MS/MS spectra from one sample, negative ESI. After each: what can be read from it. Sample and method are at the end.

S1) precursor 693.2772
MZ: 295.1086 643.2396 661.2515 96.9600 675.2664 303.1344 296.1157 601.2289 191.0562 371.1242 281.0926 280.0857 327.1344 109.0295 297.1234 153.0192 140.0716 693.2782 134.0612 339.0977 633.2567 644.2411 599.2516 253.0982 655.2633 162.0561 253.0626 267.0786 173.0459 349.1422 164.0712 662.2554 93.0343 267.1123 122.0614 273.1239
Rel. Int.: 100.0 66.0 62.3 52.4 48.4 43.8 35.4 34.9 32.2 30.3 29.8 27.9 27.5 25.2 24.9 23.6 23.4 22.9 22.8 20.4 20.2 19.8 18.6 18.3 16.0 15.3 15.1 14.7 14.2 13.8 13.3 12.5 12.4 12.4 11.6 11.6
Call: The ion is C35H41N4O11-. Energy setting: 27.5.
Peaks:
m/z 93.0343 C6H5O-
m/z 109.0295 C6H5O2-
m/z 122.0614 C7H8NO-
m/z 134.0612 C8H8NO-
m/z 140.0716 C7H10NO2-
m/z 153.0192 C7H5O4-
m/z 162.0561 C9H8NO2-
m/z 164.0712 C9H10NO2-
m/z 173.0459 C7H9O5-
m/z 191.0562 C7H11O6-
m/z 253.0626 C14H9N2O3-
m/z 253.0982 C15H13N2O2-
m/z 267.0786 C15H11N2O3-
m/z 267.1123 C13H17NO5-•
m/z 280.0857 C16H12N2O3-•
m/z 295.1086 C17H15N2O3-
m/z 339.0977 C15H17NO8-•
m/z 349.1422 C17H21N2O6-
m/z 601.2289 C29H35N3O11-•
m/z 633.2567 C33H37N4O9- loss of C2H4O2
m/z 655.2633 C32H39N4O11- loss of C3H2
m/z 661.2515 C34H37N4O10- loss of CH4O
m/z 675.2664 C35H39N4O10- loss of H2O
m/z 693.2782 C35H41N4O11- precursor

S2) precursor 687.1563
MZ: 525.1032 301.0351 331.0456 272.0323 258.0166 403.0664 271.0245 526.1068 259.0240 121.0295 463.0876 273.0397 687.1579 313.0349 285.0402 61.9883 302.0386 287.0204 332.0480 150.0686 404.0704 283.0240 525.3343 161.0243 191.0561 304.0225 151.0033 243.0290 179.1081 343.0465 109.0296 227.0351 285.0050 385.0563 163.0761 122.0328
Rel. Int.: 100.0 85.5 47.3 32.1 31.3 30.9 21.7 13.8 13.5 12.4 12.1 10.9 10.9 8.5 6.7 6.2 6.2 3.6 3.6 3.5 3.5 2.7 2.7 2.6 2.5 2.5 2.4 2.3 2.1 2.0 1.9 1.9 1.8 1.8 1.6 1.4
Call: Likely formula C32H32O17 ([M-H]-, ion C32H31O17-). Energy setting: 27.5.
Peaks:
m/z 121.0295 C7H5O2-
m/z 272.0323 C14H8O6-•
m/z 285.0402 C15H9O6-
m/z 301.0351 C15H9O7-
m/z 331.0456 C16H11O8-
m/z 463.0876 C21H19O12-
m/z 525.1032 C26H21O12-
m/z 687.1579 C32H31O17- precursor

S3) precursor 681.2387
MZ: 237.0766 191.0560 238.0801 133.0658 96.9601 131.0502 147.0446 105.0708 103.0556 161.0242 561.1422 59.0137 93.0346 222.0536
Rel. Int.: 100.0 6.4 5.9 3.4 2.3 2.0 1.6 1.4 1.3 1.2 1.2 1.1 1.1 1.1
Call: No confident match or formula. Energy setting: 27.5.

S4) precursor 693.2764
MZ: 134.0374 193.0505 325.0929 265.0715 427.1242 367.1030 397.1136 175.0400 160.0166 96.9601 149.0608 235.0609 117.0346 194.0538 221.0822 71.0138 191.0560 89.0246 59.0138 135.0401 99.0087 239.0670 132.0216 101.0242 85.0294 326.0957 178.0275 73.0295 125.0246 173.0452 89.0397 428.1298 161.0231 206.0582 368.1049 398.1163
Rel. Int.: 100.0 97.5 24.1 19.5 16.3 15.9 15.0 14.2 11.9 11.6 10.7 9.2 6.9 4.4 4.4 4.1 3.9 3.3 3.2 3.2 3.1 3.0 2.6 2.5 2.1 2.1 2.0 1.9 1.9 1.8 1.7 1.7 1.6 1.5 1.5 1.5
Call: Level 4: C34H46O15 | [M-H]-. Energy setting: 27.5.
Peaks:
m/z 71.0138 C3H3O2-
m/z 117.0346 C8H5O-
m/z 134.0374 C8H6O2-•
m/z 149.0608 C9H9O2-
m/z 175.0400 C10H7O3-
m/z 193.0505 C10H9O4-
m/z 221.0822 C12H13O4-
m/z 235.0609 C12H11O5-
m/z 265.0715 C13H13O6-
m/z 325.0929 C15H17O8-
m/z 367.1030 C17H19O9-
m/z 397.1136 C18H21O10-
m/z 427.1242 C19H23O11-

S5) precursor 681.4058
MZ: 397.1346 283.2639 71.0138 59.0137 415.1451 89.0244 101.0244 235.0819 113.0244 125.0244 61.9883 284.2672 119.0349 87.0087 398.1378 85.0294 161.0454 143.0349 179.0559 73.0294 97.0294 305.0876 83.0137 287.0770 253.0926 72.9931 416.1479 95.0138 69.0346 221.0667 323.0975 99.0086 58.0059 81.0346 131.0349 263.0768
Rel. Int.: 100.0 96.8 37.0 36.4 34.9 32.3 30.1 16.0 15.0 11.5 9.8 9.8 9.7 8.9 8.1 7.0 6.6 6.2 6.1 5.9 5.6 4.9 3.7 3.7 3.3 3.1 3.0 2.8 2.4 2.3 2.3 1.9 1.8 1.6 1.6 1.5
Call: The ion is C33H61O14-. Energy setting: 27.5.
Peaks:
m/z 59.0137 C2H3O2-
m/z 71.0138 C3H3O2-
m/z 73.0294 C3H5O2-
m/z 85.0294 C4H5O2-
m/z 87.0087 C3H3O3-
m/z 89.0244 C3H5O3-
m/z 97.0294 C5H5O2-
m/z 101.0244 C4H5O3-
m/z 113.0244 C5H5O3-
m/z 119.0349 C4H7O4-
m/z 125.0244 C6H5O3-
m/z 143.0349 C6H7O4-
m/z 161.0454 C6H9O5-
m/z 179.0559 C6H11O6-
m/z 235.0819 C9H15O7-
m/z 283.2639 C18H35O2-
m/z 305.0876 C12H17O9-
m/z 397.1346 C15H25O12-
m/z 415.1451 C15H27O13-

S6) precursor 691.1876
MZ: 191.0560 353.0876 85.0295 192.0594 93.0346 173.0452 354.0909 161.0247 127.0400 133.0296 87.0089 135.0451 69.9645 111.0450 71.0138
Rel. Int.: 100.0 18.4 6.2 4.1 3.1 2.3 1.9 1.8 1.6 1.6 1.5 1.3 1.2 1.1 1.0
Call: Likely formula C32H36O17 ([M-H]-, ion C32H35O17-). Likely class: Organooxygen compounds. Energy setting: 27.5.
Peaks:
m/z 85.0295 C4H5O2-
m/z 191.0560 C7H11O6-
m/z 353.0876 C16H17O9-

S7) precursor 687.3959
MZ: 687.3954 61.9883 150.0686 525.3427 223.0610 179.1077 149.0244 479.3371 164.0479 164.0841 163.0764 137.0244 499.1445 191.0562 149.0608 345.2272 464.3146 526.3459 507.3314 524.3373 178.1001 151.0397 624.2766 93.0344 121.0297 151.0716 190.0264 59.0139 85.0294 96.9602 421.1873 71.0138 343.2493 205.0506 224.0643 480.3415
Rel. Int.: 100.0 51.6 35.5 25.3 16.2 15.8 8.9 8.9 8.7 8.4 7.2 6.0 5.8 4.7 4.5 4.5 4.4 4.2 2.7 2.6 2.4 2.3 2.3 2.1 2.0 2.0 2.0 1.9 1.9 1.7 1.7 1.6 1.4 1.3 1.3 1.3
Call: No annotation. Energy setting: 27.5.

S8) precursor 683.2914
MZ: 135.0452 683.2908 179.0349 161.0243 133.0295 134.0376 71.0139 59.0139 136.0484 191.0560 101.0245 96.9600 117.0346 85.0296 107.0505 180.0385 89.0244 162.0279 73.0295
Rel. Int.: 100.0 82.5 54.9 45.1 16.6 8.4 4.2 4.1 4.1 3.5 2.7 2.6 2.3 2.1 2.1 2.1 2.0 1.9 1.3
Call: Likely formula C33H48O15 ([M-H]-, ion C33H47O15-). Energy setting: 27.5.
Peaks:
m/z 59.0139 C2H3O2-
m/z 71.0139 C3H3O2-
m/z 133.0295 C8H5O2-
m/z 135.0452 C8H7O2-
m/z 161.0243 C9H5O3-
m/z 179.0349 C9H7O4-
m/z 683.2908 C33H47O15- precursor

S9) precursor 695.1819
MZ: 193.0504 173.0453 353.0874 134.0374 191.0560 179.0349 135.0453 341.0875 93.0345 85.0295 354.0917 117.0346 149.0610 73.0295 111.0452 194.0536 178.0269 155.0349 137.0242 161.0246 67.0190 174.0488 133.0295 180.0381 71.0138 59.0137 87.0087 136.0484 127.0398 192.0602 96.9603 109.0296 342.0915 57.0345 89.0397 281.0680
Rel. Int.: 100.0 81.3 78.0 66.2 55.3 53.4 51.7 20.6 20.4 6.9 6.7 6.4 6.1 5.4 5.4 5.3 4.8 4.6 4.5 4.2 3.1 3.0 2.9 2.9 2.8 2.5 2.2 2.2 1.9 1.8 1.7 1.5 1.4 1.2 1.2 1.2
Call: The ion is C31H35O18-. Energy setting: 27.5.
Peaks:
m/z 73.0295 C3H5O2-
m/z 85.0295 C4H5O2-
m/z 93.0345 C6H5O-
m/z 111.0452 C6H7O2-
m/z 117.0346 C8H5O-
m/z 134.0374 C8H6O2-•
m/z 135.0453 C8H7O2-
m/z 137.0242 C7H5O3-
m/z 149.0610 C9H9O2-
m/z 155.0349 C7H7O4-
m/z 161.0246 C9H5O3-
m/z 173.0453 C7H9O5-
m/z 179.0349 C9H7O4-
m/z 191.0560 C7H11O6-
m/z 193.0504 C10H9O4-
m/z 341.0875 C15H17O9-
m/z 353.0874 C16H17O9-

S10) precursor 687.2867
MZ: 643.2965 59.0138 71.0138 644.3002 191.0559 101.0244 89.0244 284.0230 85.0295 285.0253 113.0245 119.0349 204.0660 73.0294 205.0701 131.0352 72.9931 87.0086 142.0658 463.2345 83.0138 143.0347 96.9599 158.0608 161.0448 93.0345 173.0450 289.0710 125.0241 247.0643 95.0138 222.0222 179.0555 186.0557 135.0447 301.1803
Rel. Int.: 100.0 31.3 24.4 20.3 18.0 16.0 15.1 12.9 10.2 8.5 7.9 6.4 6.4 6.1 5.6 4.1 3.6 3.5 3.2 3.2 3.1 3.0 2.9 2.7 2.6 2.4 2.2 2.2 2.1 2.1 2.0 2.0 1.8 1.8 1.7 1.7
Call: Likely formula C32H48O16 ([M-H]-, ion C32H47O16-). Energy setting: 27.5.
Ranked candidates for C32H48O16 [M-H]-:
C=C1C2CCC3C4(C)CC(OC5OC(CO)C(O)C(O)C5OC5OC(CO)C(O)C(O)C5O)CC(C(=O)O)(C(=O)O)C4CCC3(C2)C1O (in silico) (11%)
other (89%)
Peaks:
m/z 59.0138 C2H3O2-
m/z 71.0138 C3H3O2-
m/z 73.0294 C3H5O2-
m/z 85.0295 C4H5O2-
m/z 89.0244 C3H5O3-
m/z 101.0244 C4H5O3-
m/z 113.0245 C5H5O3-
m/z 119.0349 C4H7O4-
m/z 131.0352 C5H7O4-
m/z 191.0559 C7H11O6-
m/z 285.0253 C11H9O9-
m/z 643.2965 C31H47O14- loss of CO2

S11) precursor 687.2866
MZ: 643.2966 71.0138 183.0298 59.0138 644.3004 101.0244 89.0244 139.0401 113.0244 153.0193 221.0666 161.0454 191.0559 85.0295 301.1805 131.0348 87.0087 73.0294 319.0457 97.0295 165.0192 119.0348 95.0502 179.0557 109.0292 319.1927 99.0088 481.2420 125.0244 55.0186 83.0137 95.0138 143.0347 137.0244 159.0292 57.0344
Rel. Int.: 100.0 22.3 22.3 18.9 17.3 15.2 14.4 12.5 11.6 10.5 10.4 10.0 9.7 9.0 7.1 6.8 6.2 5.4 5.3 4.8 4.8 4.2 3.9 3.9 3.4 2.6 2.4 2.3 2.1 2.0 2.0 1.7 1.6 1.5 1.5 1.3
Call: Likely formula C32H48O16 ([M-H]-, ion C32H47O16-). Energy setting: 27.5.
Ranked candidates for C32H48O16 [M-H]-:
C=C1C2CCC3C4(C)CC(OC5OC(CO)C(O)C(O)C5OC5OC(CO)C(O)C(O)C5O)CC(C(=O)O)(C(=O)O)C4CCC3(C2)C1O (in silico) (11%)
other (89%)
Peaks:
m/z 59.0138 C2H3O2-
m/z 71.0138 C3H3O2-
m/z 73.0294 C3H5O2-
m/z 85.0295 C4H5O2-
m/z 87.0087 C3H3O3-
m/z 89.0244 C3H5O3-
m/z 97.0295 C5H5O2-
m/z 101.0244 C4H5O3-
m/z 113.0244 C5H5O3-
m/z 119.0348 C4H7O4-
m/z 131.0348 C5H7O4-
m/z 139.0401 C7H7O3-
m/z 153.0193 C7H5O4-
m/z 161.0454 C6H9O5-
m/z 165.0192 C8H5O4-
m/z 183.0298 C8H7O5-
m/z 191.0559 C7H11O6-
m/z 221.0666 C8H13O7-
m/z 301.1805 C19H25O3-
m/z 319.0457 C15H11O8-
m/z 643.2966 C31H47O14- loss of CO2

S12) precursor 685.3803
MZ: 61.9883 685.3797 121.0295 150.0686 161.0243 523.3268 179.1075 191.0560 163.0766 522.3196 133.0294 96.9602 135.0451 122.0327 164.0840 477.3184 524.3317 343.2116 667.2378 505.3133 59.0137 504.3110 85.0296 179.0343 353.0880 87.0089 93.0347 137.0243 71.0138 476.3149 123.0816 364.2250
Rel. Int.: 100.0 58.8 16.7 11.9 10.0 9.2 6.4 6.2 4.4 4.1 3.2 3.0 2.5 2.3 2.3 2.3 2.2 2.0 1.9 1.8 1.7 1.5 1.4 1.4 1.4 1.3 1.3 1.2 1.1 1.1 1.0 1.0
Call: No annotation. Energy setting: 27.5.

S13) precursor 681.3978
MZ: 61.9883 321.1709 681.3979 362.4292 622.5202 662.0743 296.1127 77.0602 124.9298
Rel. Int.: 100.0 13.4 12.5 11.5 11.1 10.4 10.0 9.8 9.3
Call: Not annotated. Energy setting: 27.5.

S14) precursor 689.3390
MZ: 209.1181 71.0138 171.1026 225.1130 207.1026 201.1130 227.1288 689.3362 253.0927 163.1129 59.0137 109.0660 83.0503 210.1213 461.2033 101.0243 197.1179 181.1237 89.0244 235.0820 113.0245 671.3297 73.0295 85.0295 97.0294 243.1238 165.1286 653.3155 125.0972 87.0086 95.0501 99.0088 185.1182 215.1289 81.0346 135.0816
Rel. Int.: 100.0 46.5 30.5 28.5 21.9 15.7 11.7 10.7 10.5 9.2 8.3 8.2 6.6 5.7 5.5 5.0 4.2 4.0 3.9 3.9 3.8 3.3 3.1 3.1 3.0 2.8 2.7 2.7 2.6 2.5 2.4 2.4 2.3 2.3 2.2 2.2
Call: Ion formula probably C33H53O15-. Energy setting: 27.5.
Peaks:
m/z 59.0137 C2H3O2-
m/z 71.0138 C3H3O2-
m/z 83.0503 C5H7O-
m/z 101.0243 C4H5O3-
m/z 109.0660 C7H9O-
m/z 163.1129 C11H15O-
m/z 171.1026 C9H15O3-
m/z 181.1237 C11H17O2-
m/z 197.1179 C11H17O3-
m/z 201.1130 C10H17O4-
m/z 207.1026 C12H15O3-
m/z 209.1181 C12H17O3-
m/z 225.1130 C12H17O4-
m/z 227.1288 C12H19O4-
m/z 253.0927 C9H17O8-
m/z 461.2033 C21H33O11-
m/z 689.3362 C33H53O15- precursor

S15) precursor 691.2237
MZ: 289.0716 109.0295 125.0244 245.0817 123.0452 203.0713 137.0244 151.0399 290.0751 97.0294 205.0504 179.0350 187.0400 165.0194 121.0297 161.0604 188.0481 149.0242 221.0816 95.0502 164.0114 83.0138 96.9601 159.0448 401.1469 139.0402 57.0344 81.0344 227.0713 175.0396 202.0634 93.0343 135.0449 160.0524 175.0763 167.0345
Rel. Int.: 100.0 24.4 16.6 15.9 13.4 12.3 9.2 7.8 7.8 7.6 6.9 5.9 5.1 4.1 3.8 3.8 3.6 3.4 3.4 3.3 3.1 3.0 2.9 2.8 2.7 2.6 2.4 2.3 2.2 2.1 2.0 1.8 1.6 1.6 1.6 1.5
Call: Formula C33H40O16 ([M-H]-), rings plus double bonds: 14. No structure assigned. Energy setting: 27.5.
Peaks:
m/z 97.0294 C5H5O2-
m/z 109.0295 C6H5O2-
m/z 123.0452 C7H7O2-
m/z 125.0244 C6H5O3-
m/z 137.0244 C7H5O3-
m/z 151.0399 C8H7O3-
m/z 165.0194 C8H5O4-
m/z 179.0350 C9H7O4-
m/z 187.0400 C11H7O3-
m/z 203.0713 C12H11O3-
m/z 205.0504 C11H9O4-
m/z 245.0817 C14H13O4-
m/z 289.0716 C15H13O6-

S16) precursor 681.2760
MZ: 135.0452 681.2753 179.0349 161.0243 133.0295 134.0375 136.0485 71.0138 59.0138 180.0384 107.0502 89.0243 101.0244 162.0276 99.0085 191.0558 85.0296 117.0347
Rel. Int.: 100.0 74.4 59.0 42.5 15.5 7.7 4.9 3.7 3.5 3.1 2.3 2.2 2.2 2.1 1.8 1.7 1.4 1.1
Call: Likely formula C33H46O15 ([M-H]-, ion C33H45O15-). Energy setting: 27.5.
Ranked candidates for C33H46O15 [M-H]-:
CC(C=CC1(O)C(C)CC(=O)CC1(C)C)OC1OC(COC2OCC(O)(COC(=O)C=Cc3ccc(O)c(O)c3)C2O)C(O)C(O)C1O (in silico) (10%)
other (90%)
Peaks:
m/z 133.0295 C8H5O2-
m/z 135.0452 C8H7O2-
m/z 161.0243 C9H5O3-
m/z 179.0349 C9H7O4-
m/z 681.2753 C33H45O15- precursor

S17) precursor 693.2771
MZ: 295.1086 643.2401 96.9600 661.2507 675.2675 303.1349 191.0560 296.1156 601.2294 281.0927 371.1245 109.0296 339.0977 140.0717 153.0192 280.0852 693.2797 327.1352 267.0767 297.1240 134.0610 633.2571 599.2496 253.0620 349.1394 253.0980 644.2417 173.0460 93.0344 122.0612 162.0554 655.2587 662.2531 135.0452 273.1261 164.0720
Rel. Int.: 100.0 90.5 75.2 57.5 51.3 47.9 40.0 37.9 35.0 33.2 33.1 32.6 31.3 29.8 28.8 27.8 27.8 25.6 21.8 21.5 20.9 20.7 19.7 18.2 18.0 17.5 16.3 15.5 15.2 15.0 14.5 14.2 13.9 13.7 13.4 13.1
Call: The ion is C35H41N4O11-. Energy setting: 27.5.
Peaks:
m/z 93.0344 C6H5O-
m/z 109.0296 C6H5O2-
m/z 122.0612 C7H8NO-
m/z 134.0610 C8H8NO-
m/z 135.0452 C8H7O2-
m/z 140.0717 C7H10NO2-
m/z 153.0192 C7H5O4-
m/z 164.0720 C9H10NO2-
m/z 173.0460 C7H9O5-
m/z 191.0560 C7H11O6-
m/z 253.0620 C14H9N2O3-
m/z 253.0980 C15H13N2O2-
m/z 280.0852 C16H12N2O3-•
m/z 295.1086 C17H15N2O3-
m/z 303.1349 C16H19N2O4-
m/z 327.1352 C18H19N2O4-
m/z 339.0977 C15H17NO8-•
m/z 349.1394 C14H23NO9-•
m/z 371.1245 C19H19N2O6-
m/z 601.2294 C29H35N3O11-•
m/z 633.2571 C33H37N4O9- loss of C2H4O2
m/z 643.2401 C34H35N4O9- loss of CH6O2
m/z 661.2507 C34H37N4O10- loss of CH4O
m/z 675.2675 C35H39N4O10- loss of H2O
m/z 693.2797 C35H41N4O11- precursor

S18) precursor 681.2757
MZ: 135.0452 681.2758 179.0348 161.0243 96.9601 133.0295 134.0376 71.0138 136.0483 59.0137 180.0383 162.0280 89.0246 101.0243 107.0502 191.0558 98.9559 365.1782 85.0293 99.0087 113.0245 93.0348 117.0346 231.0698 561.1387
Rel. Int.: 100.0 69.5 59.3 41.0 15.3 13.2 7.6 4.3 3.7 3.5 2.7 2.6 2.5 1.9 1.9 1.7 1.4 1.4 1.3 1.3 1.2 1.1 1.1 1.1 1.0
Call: Likely formula C33H46O15 ([M-H]-, ion C33H45O15-). Energy setting: 27.5.
Ranked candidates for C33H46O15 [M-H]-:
CC(C=CC1(O)C(C)CC(=O)CC1(C)C)OC1OC(COC2OCC(O)(COC(=O)C=Cc3ccc(O)c(O)c3)C2O)C(O)C(O)C1O (in silico) (10%)
other (90%)
Peaks:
m/z 71.0138 C3H3O2-
m/z 133.0295 C8H5O2-
m/z 135.0452 C8H7O2-
m/z 161.0243 C9H5O3-
m/z 179.0348 C9H7O4-
m/z 681.2758 C33H45O15- precursor

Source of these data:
Source given for the study: Coffea arabica
Acquired on: Q Exactive
Data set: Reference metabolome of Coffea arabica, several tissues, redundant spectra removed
